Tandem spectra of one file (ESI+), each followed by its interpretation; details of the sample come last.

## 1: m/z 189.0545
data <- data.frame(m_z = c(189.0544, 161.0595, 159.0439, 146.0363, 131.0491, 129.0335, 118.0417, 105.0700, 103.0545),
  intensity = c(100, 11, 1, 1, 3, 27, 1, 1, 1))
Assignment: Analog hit: Sinapyl alcohol | COc1cc(C=CCO)cc(OC)c1O | [M+H-H2O]+ | delta -4.0313 | -H4. 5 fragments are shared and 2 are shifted. Ion formula C11H9O3+. Treat the relationship as a lead only. RT = 5.5 min.
Annotated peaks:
103.0545 C8H7+ (loss of C3H2O3)
105.0700 C8H9+ (loss of C3O3)
129.0335 C9H5O+ (loss of C2H4O2)
131.0491 C9H7O+ (loss of C2H2O2)
161.0595 C10H9O2+ (loss of CO)
189.0544 precursor

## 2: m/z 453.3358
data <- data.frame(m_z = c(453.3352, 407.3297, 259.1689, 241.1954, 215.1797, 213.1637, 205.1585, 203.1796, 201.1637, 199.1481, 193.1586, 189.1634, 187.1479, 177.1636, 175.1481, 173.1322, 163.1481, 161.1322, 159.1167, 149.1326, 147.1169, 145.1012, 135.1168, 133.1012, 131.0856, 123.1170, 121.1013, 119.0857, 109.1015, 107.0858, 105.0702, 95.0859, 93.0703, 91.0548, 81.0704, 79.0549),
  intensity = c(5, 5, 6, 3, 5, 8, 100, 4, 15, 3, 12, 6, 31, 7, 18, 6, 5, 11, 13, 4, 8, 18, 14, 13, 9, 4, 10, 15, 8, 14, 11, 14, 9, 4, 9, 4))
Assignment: Composition C30H45O3+; not identified further. Likely class: Prenol lipids. Confidence 1.00. RT = 5.5 min.
Annotated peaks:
81.0704 C6H9+
93.0703 C7H9+
95.0859 C7H11+
105.0702 C8H9+
107.0858 C8H11+
109.1015 C8H13+
119.0857 C9H11+
121.1013 C9H13+
131.0856 C10H11+
133.1012 C10H13+
135.1168 C10H15+
145.1012 C11H13+
147.1169 C11H15+
149.1326 C11H17+
159.1167 C12H15+
161.1322 C12H17+
163.1481 C12H19+
173.1322 C13H17+
175.1481 C13H19+
177.1636 C13H21+
187.1479 C14H19+
189.1634 C14H21+
193.1586 C13H21O+
201.1637 C15H21+
205.1585 C14H21O+
213.1637 C16H21+
215.1797 C16H23+
259.1689 C17H23O2+ (loss of C13H22O)
453.3352 precursor

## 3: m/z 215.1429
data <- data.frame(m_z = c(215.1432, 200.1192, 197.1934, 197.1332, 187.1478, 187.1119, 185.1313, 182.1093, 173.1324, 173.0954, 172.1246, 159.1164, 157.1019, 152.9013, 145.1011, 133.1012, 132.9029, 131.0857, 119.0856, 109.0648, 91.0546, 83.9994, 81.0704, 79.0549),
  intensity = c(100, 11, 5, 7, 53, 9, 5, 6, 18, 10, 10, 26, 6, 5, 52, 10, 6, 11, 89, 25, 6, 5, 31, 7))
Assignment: Composition C15H19O+; not identified further. Confidence 1.00. RT = 5.5 min.
Annotated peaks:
79.0549 C6H7+ (loss of C9H12O)
81.0704 C6H9+ (loss of C9H10O)
91.0546 C7H7+ (loss of C8H12O)
109.0648 C7H9O+ (loss of C8H10)
119.0856 C9H11+ (loss of C6H8O)
131.0857 C10H11+ (loss of C5H8O)
133.1012 C10H13+ (loss of C5H6O)
145.1011 C11H13+ (loss of C4H6O)
157.1019 C12H13+ (loss of C3H6O)
159.1164 C12H15+ (loss of C3H4O)
172.1246 C13H16+•
173.0954 C12H13O+ (loss of C3H6)
173.1324 C13H17+ (loss of C2H2O)
187.1119 C13H15O+ (loss of C2H4)
187.1478 C14H19+ (loss of CO)
197.1332 C15H17+ (loss of H2O)
200.1192 C14H16O+•
215.1432 precursor

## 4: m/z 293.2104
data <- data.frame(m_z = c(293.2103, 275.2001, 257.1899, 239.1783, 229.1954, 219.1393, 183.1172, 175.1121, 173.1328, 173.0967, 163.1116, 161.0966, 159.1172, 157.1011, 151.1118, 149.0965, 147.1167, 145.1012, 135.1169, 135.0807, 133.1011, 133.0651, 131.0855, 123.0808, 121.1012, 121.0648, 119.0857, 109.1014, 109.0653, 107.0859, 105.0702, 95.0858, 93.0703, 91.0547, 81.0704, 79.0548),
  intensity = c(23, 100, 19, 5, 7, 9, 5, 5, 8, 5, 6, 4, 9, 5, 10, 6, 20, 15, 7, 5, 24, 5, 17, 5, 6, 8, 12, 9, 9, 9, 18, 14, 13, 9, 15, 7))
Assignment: Likely formula C18H28O3 ([M+H]+, ion C18H29O3+). Confidence 0.83. RT = 5.6 min.
Annotated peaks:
79.0548 C6H7+
81.0704 C6H9+
91.0547 C7H7+
93.0703 C7H9+
95.0858 C7H11+ (loss of C11H18O3)
105.0702 C8H9+ (loss of C10H20O3)
107.0859 C8H11+ (loss of C10H18O3)
109.0653 C7H9O+ (loss of C11H20O2)
109.1014 C8H13+ (loss of C10H16O3)
119.0857 C9H11+ (loss of C9H18O3)
121.0648 C8H9O+ (loss of C10H20O2)
121.1012 C9H13+ (loss of C9H16O3)
123.0808 C8H11O+ (loss of C10H18O2)
131.0855 C10H11+ (loss of C8H18O3)
133.0651 C9H9O+ (loss of C9H20O2)
133.1011 C10H13+ (loss of C8H16O3)
135.0807 C9H11O+ (loss of C9H18O2)
135.1169 C10H15+ (loss of C8H14O3)
145.1012 C11H13+ (loss of C7H16O3)
147.1167 C11H15+ (loss of C7H14O3)
149.0965 C10H13O+ (loss of C8H16O2)
151.1118 C10H15O+ (loss of C8H14O2)
157.1011 C12H13+ (loss of C6H16O3)
159.1172 C12H15+ (loss of C6H14O3)
161.0966 C11H13O+ (loss of C7H16O2)
163.1116 C11H15O+ (loss of C7H14O2)
173.1328 C13H17+ (loss of C5H12O3)
175.1121 C12H15O+ (loss of C6H14O2)
229.1954 C17H25+ (loss of CH2O2 + H2O)
257.1899 C18H25O+ (loss of 2 H2O)
275.2001 C18H27O2+ (loss of H2O)
293.2103 precursor
Structure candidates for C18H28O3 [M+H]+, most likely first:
10-OPDA, CCC=CCC1C=CC(=O)C1CCCCCCCC(=O)O, p=0.08
8-[3-oxo-2-[(E)-pent-2-enyl]cyclopenten-1-yl]octanoic acid, CCC=CCC1=C(CCCCCCCC(=O)O)CCC1=O, p=0.08
not listed, p=0.84

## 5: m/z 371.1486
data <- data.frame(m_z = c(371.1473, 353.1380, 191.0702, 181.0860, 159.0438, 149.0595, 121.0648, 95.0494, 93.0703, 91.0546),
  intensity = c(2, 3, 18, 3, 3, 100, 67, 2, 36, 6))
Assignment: Composition C21H23O6+; not identified further. Confidence 0.97. RT = 5.6 min.
Annotated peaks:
91.0546 C7H7+
93.0703 C7H9+
121.0648 C8H9O+
149.0595 C9H9O2+
191.0702 C11H11O3+ (loss of C10H12O3)
371.1473 precursor

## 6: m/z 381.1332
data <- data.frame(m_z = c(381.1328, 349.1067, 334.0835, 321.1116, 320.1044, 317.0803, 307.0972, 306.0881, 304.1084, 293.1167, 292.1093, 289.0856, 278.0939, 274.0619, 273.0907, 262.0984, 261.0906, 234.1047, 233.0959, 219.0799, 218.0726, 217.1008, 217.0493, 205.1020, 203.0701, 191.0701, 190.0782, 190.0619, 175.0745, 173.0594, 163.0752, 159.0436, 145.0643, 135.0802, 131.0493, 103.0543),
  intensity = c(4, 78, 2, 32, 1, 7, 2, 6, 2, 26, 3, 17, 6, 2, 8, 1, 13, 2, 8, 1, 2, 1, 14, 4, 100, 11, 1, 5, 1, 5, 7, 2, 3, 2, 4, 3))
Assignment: Composition C22H21O6+; not identified further. Confidence 0.99. RT = 5.7 min.
Annotated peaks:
131.0493 C9H7O+
163.0752 C10H11O2+
173.0594 C11H9O2+
191.0701 C11H11O3+ (loss of C11H10O3)
203.0701 C12H11O3+ (loss of C10H10O3)
217.0493 C12H9O4+ (loss of C10H12O2)
233.0959 C17H13O+ (loss of C5H8O5)
261.0906 C18H13O2+ (loss of C4H8O4)
273.0907 C19H13O2+ (loss of C3H8O4)
289.0856 C19H13O3+ (loss of C3H8O3)
293.1167 C19H17O3+ (loss of C3H4O3)
317.0803 C20H13O4+ (loss of C2H8O2)
321.1116 C20H17O4+ (loss of C2H4O2)
349.1067 C21H17O5+ (loss of CH4O)
381.1328 precursor

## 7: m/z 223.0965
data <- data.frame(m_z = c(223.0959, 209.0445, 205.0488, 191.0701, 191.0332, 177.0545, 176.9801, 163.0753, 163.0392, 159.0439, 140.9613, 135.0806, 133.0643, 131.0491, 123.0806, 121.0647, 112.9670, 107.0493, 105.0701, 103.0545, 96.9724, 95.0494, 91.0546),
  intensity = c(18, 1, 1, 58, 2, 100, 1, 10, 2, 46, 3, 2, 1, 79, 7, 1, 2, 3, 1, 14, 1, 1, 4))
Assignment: Likely formula C12H14O4 ([M+H]+, ion C12H15O4+). Confidence 0.91. RT = 5.7 min.
Annotated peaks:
91.0546 C7H7+ (loss of C5H8O4)
103.0545 C8H7+ (loss of C4H8O4)
123.0806 C8H11O+ (loss of C4H4O3)
131.0491 C9H7O+ (loss of C3H8O3)
159.0439 C10H7O2+ (loss of C2H8O2)
163.0753 C10H11O2+ (loss of C2H4O2)
177.0545 C10H9O3+ (loss of C2H6O)
191.0701 C11H11O3+ (loss of CH4O)
223.0959 precursor
Structure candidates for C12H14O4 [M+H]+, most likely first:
dimethyl 2-benzylpropanedioate, COC(=O)C(Cc1ccccc1)C(=O)OC, p=0.06
dimethyl 3,3a,6,6a-tetrahydropentalene-1,4-dicarboxylate, COC(=O)C1=CCC2C(C(=O)OC)=CCC12, p=0.04
not listed, p=0.90

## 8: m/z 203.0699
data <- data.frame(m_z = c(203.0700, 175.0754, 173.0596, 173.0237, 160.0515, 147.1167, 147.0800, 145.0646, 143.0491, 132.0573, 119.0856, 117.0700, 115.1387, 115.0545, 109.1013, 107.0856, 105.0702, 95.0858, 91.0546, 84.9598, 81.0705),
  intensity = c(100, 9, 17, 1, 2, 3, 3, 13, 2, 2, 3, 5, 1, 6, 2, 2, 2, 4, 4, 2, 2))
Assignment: Composition C12H11O3+; not identified further. Confidence 1.00. RT = 5.7 min.
Annotated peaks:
91.0546 C7H7+ (loss of C5H4O3)
105.0702 C8H9+ (loss of C4H2O3)
115.0545 C9H7+ (loss of C3H4O3)
117.0700 C9H9+ (loss of C3H2O3)
119.0856 C9H11+ (loss of C3O3)
132.0573 C9H8O+•
143.0491 C10H7O+ (loss of C2H4O2)
145.0646 C10H9O+ (loss of C2H2O2)
147.0800 C10H11O+ (loss of C2O2)
160.0515 C10H8O2+•
173.0596 C11H9O2+ (loss of CH2O)
175.0754 C11H11O2+ (loss of CO)
203.0700 precursor

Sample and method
Organism or sample type: Stachytarpheta cayennensis
MS platform: Q Exactive
Preparation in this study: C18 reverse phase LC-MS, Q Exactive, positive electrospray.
Material: plant
Extract: methanol-water (4:1)
Latitude and longitude as deposited: 21.59 N, 157.96 W
Method: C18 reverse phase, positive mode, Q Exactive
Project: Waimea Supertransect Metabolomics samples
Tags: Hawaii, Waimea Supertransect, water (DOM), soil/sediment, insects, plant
